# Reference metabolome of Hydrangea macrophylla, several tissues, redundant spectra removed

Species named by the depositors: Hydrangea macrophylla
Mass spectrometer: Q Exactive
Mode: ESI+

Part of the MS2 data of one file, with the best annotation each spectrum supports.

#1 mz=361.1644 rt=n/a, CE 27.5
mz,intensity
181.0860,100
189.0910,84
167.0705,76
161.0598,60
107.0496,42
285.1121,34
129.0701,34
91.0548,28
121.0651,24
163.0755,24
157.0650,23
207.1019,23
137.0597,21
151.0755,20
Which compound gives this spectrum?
The ion is C20H25O6+. (p = 1.00).
Peak assignments: 285.1121: C17H17O4+; 207.1019: C12H15O3+; 189.0910: C12H13O2+; 181.0860: C10H13O3+; 167.0705: C9H11O3+; 163.0755: C10H11O2+; 161.0598: C10H9O2+; 157.0650: C11H9O+; 151.0755: C9H11O2+; 137.0597: C8H9O2+; 129.0701: C10H9+; 121.0651: C8H9O+; 107.0496: C7H7O+; 91.0548: C7H7+

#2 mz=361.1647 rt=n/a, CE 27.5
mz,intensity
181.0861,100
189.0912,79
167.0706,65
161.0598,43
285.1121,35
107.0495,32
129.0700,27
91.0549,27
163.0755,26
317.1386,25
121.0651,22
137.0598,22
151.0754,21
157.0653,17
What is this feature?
The ion is C20H25O6+. (p = 1.00).
Peak assignments: 317.1386: C18H21O5+; 285.1121: C17H17O4+; 189.0912: C12H13O2+; 181.0861: C10H13O3+; 167.0706: C9H11O3+; 163.0755: C10H11O2+; 161.0598: C10H9O2+; 157.0653: C11H9O+; 151.0754: C9H11O2+; 137.0598: C8H9O2+; 129.0700: C10H9+; 121.0651: C8H9O+; 107.0495: C7H7O+; 91.0549: C7H7+

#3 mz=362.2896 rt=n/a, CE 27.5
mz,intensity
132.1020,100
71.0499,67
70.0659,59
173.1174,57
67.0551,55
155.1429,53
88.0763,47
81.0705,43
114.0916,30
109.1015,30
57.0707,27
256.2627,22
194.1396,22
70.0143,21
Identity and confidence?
The ion is C19H40NO5+. (p = 0.94).
Peak assignments: 194.1396: C8H20NO4+; 173.1174: C9H17O3+; 155.1429: C10H19O+; 109.1015: C8H13+; 81.0705: C6H9+; 71.0499: C4H7O+; 67.0551: C5H7+; 57.0707: C4H9+

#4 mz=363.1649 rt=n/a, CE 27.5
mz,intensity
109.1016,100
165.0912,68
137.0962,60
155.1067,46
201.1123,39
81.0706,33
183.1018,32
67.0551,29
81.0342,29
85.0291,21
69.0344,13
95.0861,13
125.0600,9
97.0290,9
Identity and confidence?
Ion C16H27O9+, likely [M+H]+ of C16H26O9; structure open. (p = 0.91).
Peak assignments: 201.1123: C10H17O4+; 183.1018: C10H15O3+; 165.0912: C10H13O2+; 155.1067: C9H15O2+; 137.0962: C9H13O+; 125.0600: C7H9O2+; 109.1016: C8H13+; 97.0290: C5H5O2+; 95.0861: C7H11+; 85.0291: C4H5O2+; 81.0706: C6H9+; 81.0342: C5H5O+; 69.0344: C4H5O+; 67.0551: C5H7+

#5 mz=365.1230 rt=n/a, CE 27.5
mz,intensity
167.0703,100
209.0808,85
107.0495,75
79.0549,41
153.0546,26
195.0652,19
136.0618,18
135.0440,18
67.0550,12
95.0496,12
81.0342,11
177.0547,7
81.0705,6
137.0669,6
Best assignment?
The ion is C18H21O8+. (p = 0.99).
Peak assignments: 209.0808: C11H13O4+; 195.0652: C10H11O4+; 177.0547: C10H9O3+; 167.0703: C9H11O3+; 153.0546: C8H9O3+; 135.0440: C8H7O2+; 107.0495: C7H7O+; 95.0496: C6H7O+; 81.0705: C6H9+; 81.0342: C5H5O+; 79.0549: C6H7+; 67.0550: C5H7+

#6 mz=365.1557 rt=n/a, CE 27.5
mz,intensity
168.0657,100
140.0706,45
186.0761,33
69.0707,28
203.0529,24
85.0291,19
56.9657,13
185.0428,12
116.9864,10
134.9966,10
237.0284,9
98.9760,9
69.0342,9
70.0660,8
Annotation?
Ion C14H25N2O9+, likely [M+NH4]+ of C14H21NO9; structure open. (p = 0.95).
Peak assignments: 186.0761: C8H12NO4+; 168.0657: C8H10NO3+; 140.0706: C7H10NO2+; 85.0291: C4H5O2+; 70.0660: C4H8N+; 69.0707: C5H9+; 69.0342: C4H5O+

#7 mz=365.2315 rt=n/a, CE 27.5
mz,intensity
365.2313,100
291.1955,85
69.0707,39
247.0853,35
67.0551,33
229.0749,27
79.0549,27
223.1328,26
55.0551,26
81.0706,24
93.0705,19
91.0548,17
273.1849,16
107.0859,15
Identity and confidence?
The ion is C21H33O5+. (p = 0.99).
Peak assignments: 365.2313: C21H33O5+ (precursor); 291.1955: C18H27O3+; 273.1849: C18H25O2+; 223.1328: C13H19O3+; 107.0859: C8H11+; 93.0705: C7H9+; 91.0548: C7H7+; 81.0706: C6H9+; 79.0549: C6H7+; 69.0707: C5H9+; 67.0551: C5H7+; 55.0551: C4H7+

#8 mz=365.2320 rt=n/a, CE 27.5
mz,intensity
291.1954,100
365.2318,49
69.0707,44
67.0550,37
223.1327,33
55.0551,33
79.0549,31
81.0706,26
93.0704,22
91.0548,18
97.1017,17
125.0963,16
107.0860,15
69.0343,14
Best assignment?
The ion is C21H33O5+. (p = 0.99).
Peak assignments: 365.2318: C21H33O5+ (precursor); 291.1954: C18H27O3+; 223.1327: C13H19O3+; 125.0963: C8H13O+; 107.0860: C8H11+; 97.1017: C7H13+; 93.0704: C7H9+; 91.0548: C7H7+; 81.0706: C6H9+; 79.0549: C6H7+; 69.0707: C5H9+; 69.0343: C4H5O+; 67.0550: C5H7+; 55.0551: C4H7+

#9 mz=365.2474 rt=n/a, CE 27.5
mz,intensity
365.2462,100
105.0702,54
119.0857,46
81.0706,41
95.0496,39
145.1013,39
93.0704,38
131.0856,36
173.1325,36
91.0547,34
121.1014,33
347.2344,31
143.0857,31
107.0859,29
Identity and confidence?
No confident match or formula.

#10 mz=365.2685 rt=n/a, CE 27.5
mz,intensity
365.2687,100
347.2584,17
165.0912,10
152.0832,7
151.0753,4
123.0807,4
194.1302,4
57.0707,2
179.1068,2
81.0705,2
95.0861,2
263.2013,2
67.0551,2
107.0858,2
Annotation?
The ion is C22H37O4+. (p = 1.00).
Peak assignments: 365.2687: C22H37O4+ (precursor); 347.2584: C22H35O3+; 263.2013: C17H27O2+; 194.1302: C12H18O2+•; 179.1068: C11H15O2+; 165.0912: C10H13O2+; 152.0832: C9H12O2+•; 151.0753: C9H11O2+; 123.0807: C8H11O+; 107.0858: C8H11+; 95.0861: C7H11+; 81.0705: C6H9+; 67.0551: C5H7+; 57.0707: C4H9+

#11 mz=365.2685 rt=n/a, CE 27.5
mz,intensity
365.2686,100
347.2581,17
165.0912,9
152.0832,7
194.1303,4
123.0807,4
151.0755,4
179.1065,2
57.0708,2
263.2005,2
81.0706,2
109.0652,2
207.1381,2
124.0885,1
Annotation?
The ion is C22H37O4+. (p = 1.00).
Peak assignments: 365.2686: C22H37O4+ (precursor); 347.2581: C22H35O3+; 263.2005: C17H27O2+; 207.1381: C13H19O2+; 194.1303: C12H18O2+•; 179.1065: C11H15O2+; 165.0912: C10H13O2+; 152.0832: C9H12O2+•; 151.0755: C9H11O2+; 123.0807: C8H11O+; 109.0652: C7H9O+; 81.0706: C6H9+; 57.0708: C4H9+

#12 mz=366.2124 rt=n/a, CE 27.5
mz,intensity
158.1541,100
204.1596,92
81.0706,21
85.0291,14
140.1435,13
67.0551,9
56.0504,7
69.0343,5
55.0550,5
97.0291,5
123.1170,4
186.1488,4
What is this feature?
Ion C16H32NO8+, likely [M+H]+ of C16H31NO8; structure open. (p = 0.98).
Peak assignments: 204.1596: C10H22NO3+; 158.1541: C9H20NO+; 140.1435: C9H18N+; 123.1170: C9H15+; 97.0291: C5H5O2+; 85.0291: C4H5O2+; 81.0706: C6H9+; 69.0343: C4H5O+; 67.0551: C5H7+; 56.0504: C3H6N+; 55.0550: C4H7+
